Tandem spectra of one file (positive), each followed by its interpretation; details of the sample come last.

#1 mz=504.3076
79.0548   8.8 = C6H7+
81.0705   24.2 = C6H9+
91.0551   5.8 = C7H7+
91.9471   5.9
93.0704   11.7 = C7H9+
95.0860   22.2 = C7H11+
107.0861   10.4 = C8H11+
109.1018   7.9 = C8H13+
116.8788   5.6
135.1170   6.2 = C10H15+
176.1586   6.0
285.0762   5.4
363.2889   100.0 = C23H39O3+ (loss of C2H8NO4P)
413.3462   6.2
lysophosphatidylethanolamine; LPE 20:3; C25H46NO7P; [M+H]+. Double-bond position and branching are not determined. tR 341 s.

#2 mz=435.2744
161.0231   4.2 = C9H5O3+
163.0387   16.4 = C9H7O3+
177.0545   16.3 = C10H9O3+
189.0909   7.2 = C12H13O2+
217.0858   13.3 = C13H13O3+
245.1168   5.2 = C15H17O3+ (loss of C10H22O3)
247.1330   10.5 = C15H19O3+ (loss of C10H20O3)
248.1407   4.9
261.1481   100.0 = C16H21O3+ (loss of C9H18O3)
273.1843   12.4 = C18H25O2+ (loss of C7H14O4)
301.1794   60.0 = C19H25O3+ (loss of C6H14O3)
359.2205   14.8
417.2631   27.3 = C25H37O5+ (loss of H2O)
435.2736   53.8 = C25H39O6+ precursor
Tentative composition C25H39O6+. Estimated probability 0.52. tR 357 s.

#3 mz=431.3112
88.0398   4.4 = C3H6NO2+
90.9770   12.0
106.0501   41.9 = C3H8NO3+
116.0344   20.0 = C4H6NO3+
145.0606   100.0 = C5H9N2O3+
158.9639   8.7
163.0712   6.5 = C5H11N2O4+
187.0720   4.6 = C7H11N2O4+
226.9513   8.9
280.2630   19.5 = C18H34NO+ (loss of C4H9NO5)
298.2734   25.8
326.2685   22.7 = C19H36NO3+ (loss of C3H7NO3)
395.2893   12.1
413.3006   20.6 = C22H41N2O5+ (loss of H2O)
Likely formula C22H42N2O6 ([M+H]+, ion C22H43N2O6+). Likely class: Carboxylic acids and derivatives. Estimated probability 1.00. tR 368 s.
Candidates for C22H42N2O6 [M+H]+, with the chance of each: N-3-hydroxy-13-methyl-hexadecanoyl glycyl-serine, CC(C)CCCCCCCCCCCC(O)CC(=O)NCC(=O)NC(CO)C(=O)O (30%) | CCCCCCCCCCCCCCC(O)CC(=O)NCC(=O)NC(CO)C(=O)O (in silico) (3%) | CCCC(C)CCCCCCCCCC(O)CC(=O)NCC(=O)NC(CO)C(=O)O (3%) | other (64%)

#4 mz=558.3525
81.0704   5.9 = C6H9+
83.0862   5.0 = C6H11+
86.0969   33.7 = C5H12N+
93.0702   4.2 = C7H9+
95.0860   7.3 = C7H11+
97.1017   3.9
109.1017   5.6 = C8H13+
121.1011   4.3 = C9H13+
146.9816   100.0 = C2H5NaO4P+
310.2695   4.8
343.9159   3.4
353.3044   36.6 = C22H41O3+
499.2805   55.3 = C24H45NaO7P+ (loss of C3H9N)
558.3525   28.3 = C27H54NNaO7P+ precursor
Likely formula C27H54NO7P ([M+Na]+, ion C27H54NNaO7P+). Likely class: Glycerophospholipids. Estimated probability 0.97. tR 379 s.

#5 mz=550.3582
81.0704   25.4 = C6H9+
83.0860   20.9 = C6H11+
95.0859   29.5 = C7H11+
97.1014   18.4 = C7H13+
107.0855   13.7 = C8H11+
109.1013   20.5 = C8H13+
111.1171   11.4 = C8H15+
121.1013   43.5 = C9H13+
123.1169   11.8 = C9H15+
135.1166   37.6 = C10H15+
149.1321   20.8 = C11H17+
247.2420   53.8 = C18H31+
265.2524   70.4 = C18H33O+
339.2892   100.0 = C21H39O3+
Likely formula C27H48O10 ([M+NH4]+, ion C27H52NO10+). Estimated probability 0.99. tR 404 s.
Candidates for C27H48O10 [M+NH4]+, with the chance of each: CCCCCCCCC=CCCCCCCCC(=O)OCC(O)COC1OC(C(=O)O)C(O)C(O)C1O (in silico) (6%) | CCCCCCCCC=CCCCCCCCC(=O)OCC(CO)OC1OC(C(=O)O)C(O)C(O)C1O (in silico) (6%) | other (88%)

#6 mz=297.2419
79.0548   32.6 = C6H7+
81.0704   57.1 = C6H9+
83.0860   44.7 = C6H11+
93.0703   52.4 = C7H9+
95.0859   70.2 = C7H11+
97.1016   19.2 = C7H13+
107.0858   59.7 = C8H11+ (loss of C10H22O3)
109.1015   25.7 = C8H13+ (loss of C10H20O3)
121.1012   100.0 = C9H13+ (loss of C9H20O3)
135.1168   77.7 = C10H15+ (loss of C8H18O3)
149.1323   30.9 = C11H17+ (loss of C7H16O3)
232.9278   47.7
233.2260   62.7 = C17H29+ (loss of CH2O2 + H2O)
243.2106   20.3 = C18H27+ (loss of 3 H2O)
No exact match. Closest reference: 8-hydroxy-8-(3-octyloxiran-2-yl)octanoic acid, CCCCCCCCC1OC1C(O)CCCCCCC(=O)O ([M+H]+ 315.2530), shifted by -18.0106 (-H2O). (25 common, 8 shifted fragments) Ion formula C18H33O3+. The scaffold is a hypothesis. tR 425 s.

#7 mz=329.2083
81.0704   12.1 = C6H9+
83.0860   7.2 = C6H11+
93.0704   9.1 = C7H9+
95.0859   15.3 = C7H11+
97.1017   7.7 = C7H13+
107.0860   8.5 = C8H11+
109.1015   7.2 = C8H13+
121.1012   21.6 = C9H13+
135.1169   17.1 = C10H15+ (loss of C9H15NaO3)
149.1326   7.7 = C11H17+ (loss of C8H13NaO3)
219.2099   15.2
237.2215   12.1 = C16H29O+ (loss of C3HNaO2)
311.2579   13.6
329.2082   100.0 = C19H30NaO3+ precursor
Ion formula C19H30NaO3+; adduct and structure open. This ion alone may not settle the call. Estimated probability 0.98. tR 445 s.

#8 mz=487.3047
113.0237   26.1 = C5H5O3+
119.0857   19.7 = C9H11+
131.0341   18.3 = C5H7O4+
133.1015   16.8 = C10H13+
147.1169   22.2 = C11H15+
165.0176   14.1 = C8H5O4+
179.0336   92.8 = C9H7O4+
183.0286   26.0 = C8H7O5+
197.0443   60.9 = C9H9O5+
203.1792   16.4 = C15H23+
211.0597   100.0 = C10H11O5+
267.1229   14.0 = C14H19O5+
437.2696   22.4 = C28H37O4+ (loss of CH6O2)
469.2941   74.5 = C29H41O5+ (loss of H2O)
Ion formula C29H43O6+; adduct and structure open. Estimated probability 1.00. tR 469 s.

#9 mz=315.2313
81.0704   8.9 = C6H9+
83.0860   12.5 = C6H11+
93.0704   12.3 = C7H9+
95.0859   7.8 = C7H11+
107.0857   14.3 = C8H11+
119.0854   5.0 = C9H11+ (loss of C12H20O2)
121.1012   9.7 = C9H13+ (loss of C12H18O2)
131.0857   5.4 = C10H11+ (loss of C11H20O2)
143.0854   4.4 = C11H11+ (loss of C10H20O2)
145.1009   5.7 = C11H13+ (loss of C10H18O2)
147.1170   5.3 = C11H15+ (loss of C10H16O2)
149.1324   18.5 = C11H17+ (loss of C10H14O2)
173.0958   5.8 = C12H13O+ (loss of C9H18O)
315.2313   100.0 = C21H31O2+ precursor
Ion formula C21H31O2+; adduct and structure open. Estimated probability 0.99. tR 505 s.

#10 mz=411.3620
81.0703   48.2 = C6H9+
95.0859   100.0 = C7H11+
107.0858   70.3 = C8H11+
109.1014   45.9 = C8H13+
119.0855   32.9 = C9H11+
121.1014   57.6 = C9H13+
135.1167   42.3 = C10H15+
149.1324   37.6 = C11H17+
161.1321   39.8 = C12H17+
163.1479   91.5 = C12H19+
175.1482   43.8 = C13H19+
189.1634   43.5 = C14H21+
203.1791   59.6 = C15H23+
411.3633   56.5 = C29H47O+ precursor
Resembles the [M+H-H2O]+ spectrum of Katonic acid methyl ester (COC(=O)C1(C)CCC2(C)CCC3(C)C(=CCC4C5(C)CCC(O)C(C)(C)C5CCC43C)C2C1, m/z 453.3727); the precursor differs by -C2H2O. 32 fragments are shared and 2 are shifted. That gives C29H47O+. The scaffold is a hypothesis. tR 505 s.

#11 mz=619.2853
79.0548   3.7
81.0705   6.8 = C6H9+
83.0861   2.9
91.0552   3.2
93.0702   4.5 = C7H9+
95.0860   11.2 = C7H11+
107.0858   3.0
109.1018   3.3
203.0526   6.1 = C6H12NaO6+
265.0081   6.2 = C6H11NaO8P+
283.0184   100.0 = C6H13NaO9P+
337.2725   22.5 = C19H38NaO3+
612.1163   2.6
619.2809   6.7 = C27H49NaO12P+ precursor
Lipid LPI 18:2 (C27H49O12P, [M+Na]+); chains and positions are not fixed. Estimated probability 0.91. tR 507 s.

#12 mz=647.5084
81.0704   56.3 = C6H9+
83.0861   45.2 = C6H11+
93.0704   20.5 = C7H9+
95.0859   100.0 = C7H11+
97.1015   46.6 = C7H13+
107.0857   18.6 = C8H11+
109.1014   89.7 = C8H13+
111.1170   25.2 = C8H15+
121.1014   36.1 = C9H13+
123.1167   26.6 = C9H15+
135.1167   29.0 = C10H15+
413.4136   59.2
431.4241   79.9
449.4347   33.9 = C30H57O2+ (loss of C6H14O7)
Likely formula C36H70O9 ([M+H]+, ion C36H71O9+). Estimated probability 0.93. tR 508 s.
Candidates for C36H70O9 [M+H]+, with the chance of each: CC(O)CC(O)CCCCCCCCCCCCCCCCCCCCCCCC(=O)CCOC1OC(CO)C(O)C(O)C1O (11%) | other (89%)

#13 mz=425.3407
81.0705   21.0 = C6H9+
83.0860   47.5 = C6H11+
93.0704   17.1 = C7H9+
95.0858   19.3 = C7H11+
107.0857   27.7 = C8H11+
121.1012   21.4 = C9H13+
135.1169   12.4 = C10H15+
177.1634   38.2 = C13H21+
191.1797   12.7 = C14H23+
213.1264   19.2
247.1688   21.7 = C16H23O2+ (loss of C13H22)
259.1694   11.1 = C17H23O2+ (loss of C12H22)
287.2000   100.0 = C19H27O2+ (loss of C10H18)
425.3393   27.4 = C29H45O2+ precursor
Ion formula C29H45O2+; adduct and structure open. Estimated probability 0.99. tR 546 s.

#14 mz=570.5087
81.0704   32.2 = C6H9+
93.0702   13.0 = C7H9+
95.0859   36.1 = C7H11+
99.0807   14.4 = C6H11O+
107.0858   12.1 = C8H11+
109.1013   22.5 = C8H13+
121.1013   20.4 = C9H13+
123.1169   7.5 = C9H15+
135.1167   18.3 = C10H15+
149.1323   9.3 = C11H17+
405.3711   9.3
485.4344   15.0 = C33H57O2+ (loss of CH11NO3)
503.4451   30.0 = C33H59O3+ (loss of CH9NO2)
521.4556   100.0 = C33H61O4+ (loss of CH7NO)
Likely formula C34H64O5 ([M+NH4]+, ion C34H68NO5+). Estimated probability 0.98. tR 575 s.

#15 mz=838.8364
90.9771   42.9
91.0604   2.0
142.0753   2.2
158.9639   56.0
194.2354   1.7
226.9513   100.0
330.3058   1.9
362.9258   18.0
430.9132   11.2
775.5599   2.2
No annotation. tR 582 s.

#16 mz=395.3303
81.0703   29.1 = C6H9+
83.0859   100.0 = C6H11+
125.1325   31.9 = C9H17+
157.1014   28.9 = C12H13+
197.1327   27.0 = C15H17+ (loss of C13H26O)
199.1479   30.3 = C15H19+ (loss of C13H24O)
211.1482   38.4 = C16H19+ (loss of C12H24O)
251.1790   55.9 = C19H23+ (loss of C9H20O)
253.1945   34.1 = C19H25+ (loss of C9H18O)
269.1901   24.6 = C19H25O+ (loss of C9H18)
293.2264   36.0 = C22H29+ (loss of C6H14O)
311.2365   36.2 = C22H31O+ (loss of C6H12)
377.3194   24.9
395.3287   47.7 = C28H43O+ precursor
Ion formula C28H43O+; adduct and structure open. Likely class: Steroids and steroid derivatives. Estimated probability 1.00. tR 600 s.
Candidates for C28H42O [M+H]+, with the chance of each: CC(C)C(C)C=CC(C)C1CC=C2C3=C(CCC21C)C1(C)CCC(O)CC1=CC3 (10%) | other (90%)

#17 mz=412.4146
81.0703   35.1 = C6H9+
83.0860   41.2 = C6H11+
95.0860   38.7 = C7H11+
97.1015   56.5 = C7H13+
109.1015   25.2 = C8H13+
111.1171   18.8 = C8H15+
114.0915   14.7 = C6H12NO+
121.1014   19.3 = C9H13+
123.1165   21.9 = C9H15+
135.1166   25.5 = C10H15+
149.1325   15.2 = C11H17+
359.3657   28.8
377.3777   57.2 = C26H49O+ (loss of H2O + NH3)
394.4038   100.0 = C26H52NO+ (loss of H2O)
Likely formula C26H53NO2 ([M+H]+, ion C26H54NO2+). Estimated probability 0.93. tR 621 s.

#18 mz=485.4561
81.0705   75.8 = C6H9+
83.0860   41.3 = C6H11+
93.0702   20.6 = C7H9+
95.0859   100.0 = C7H11+
97.1017   50.5 = C7H13+
107.0857   19.8 = C8H11+
109.1014   67.9 = C8H13+
111.0807   16.2 = C7H11O+
111.1172   18.8 = C8H15+
121.1013   26.6 = C9H13+
123.1170   19.0 = C9H15+
135.1170   29.9 = C10H15+
413.4136   30.0 = C30H53+ (loss of H8O4)
431.4246   32.8 = C30H55O+ (loss of 3 H2O)
Likely formula C30H60O4 ([M+H]+, ion C30H61O4+). Estimated probability 0.91. tR 641 s.
Candidates for C30H60O4 [M+H]+, with the chance of each: 2-[1,2,2-tris(2-hydroxyethyl)cyclodocosyl]ethanol, OCCC1(CCO)CCCCCCCCCCCCCCCCCCCCC1(CCO)CCO (20%) | CC(O)CC(O)CCCCCCCCCCCCCCCCCCCCCCCCCC(=O)O (in silico) (4%) | other (76%)

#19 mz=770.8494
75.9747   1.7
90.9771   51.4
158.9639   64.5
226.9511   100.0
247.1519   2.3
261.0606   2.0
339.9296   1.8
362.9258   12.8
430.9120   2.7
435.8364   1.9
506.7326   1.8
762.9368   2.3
No annotation. tR 643 s.

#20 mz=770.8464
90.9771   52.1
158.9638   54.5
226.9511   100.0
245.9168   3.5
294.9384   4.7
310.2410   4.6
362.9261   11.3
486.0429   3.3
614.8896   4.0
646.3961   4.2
Unknown. tR 661 s.

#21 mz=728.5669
79.0547   5.9 = C6H7+
81.0705   5.8 = C6H9+
93.0703   5.2 = C7H9+
95.0859   6.4 = C7H11+
96.0811   8.7 = C6H10N+
105.0701   8.4 = C8H9+
108.0810   6.6 = C7H10N+
133.1010   7.2 = C10H13+
147.1166   6.1 = C11H15+
259.2414   15.3 = C19H31+
272.2582   11.0 = C16H34NO2+
276.2682   100.0 = C19H34N+
294.2787   5.3 = C19H36NO+
530.4916   10.2
Lipid HexCer 35:2;O3 (C41H77NO9, [M+H]+); chains and positions are not fixed. Estimated probability 0.93. tR 671 s.

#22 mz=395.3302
81.0704   27.8 = C6H9+
83.0860   100.0 = C6H11+
125.1325   21.8 = C9H17+
157.1009   27.1 = C12H13+
199.1480   28.3 = C15H19+ (loss of C13H24O)
211.1478   38.1 = C16H19+ (loss of C12H24O)
213.1633   19.2 = C16H21+ (loss of C12H22O)
251.1792   49.9 = C19H23+ (loss of C9H20O)
253.1944   31.5 = C19H25+ (loss of C9H18O)
269.1898   21.9 = C19H25O+ (loss of C9H18)
293.2260   22.1 = C22H29+ (loss of C6H14O)
311.2362   23.2
377.3192   27.9
395.3290   31.5 = C28H43O+ precursor
Ion formula C28H43O+; adduct and structure open. Estimated probability 1.00. tR 730 s.
Candidates for C28H42O [M+H]+, with the chance of each: CC(C)C(C)C=CC(C)C1CC=C2C3=C(CCC21C)C1(C)CCC(O)CC1=CC3 (12%) | other (88%)

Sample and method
Sample origin: Stachytarpheta cayennensis
Instrument: Q Exactive
Extract: methanol-water (4:1)
Method: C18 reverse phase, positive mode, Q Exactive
Material: plant
Latitude and longitude as deposited: 21.62 N, 158.02 W
Project: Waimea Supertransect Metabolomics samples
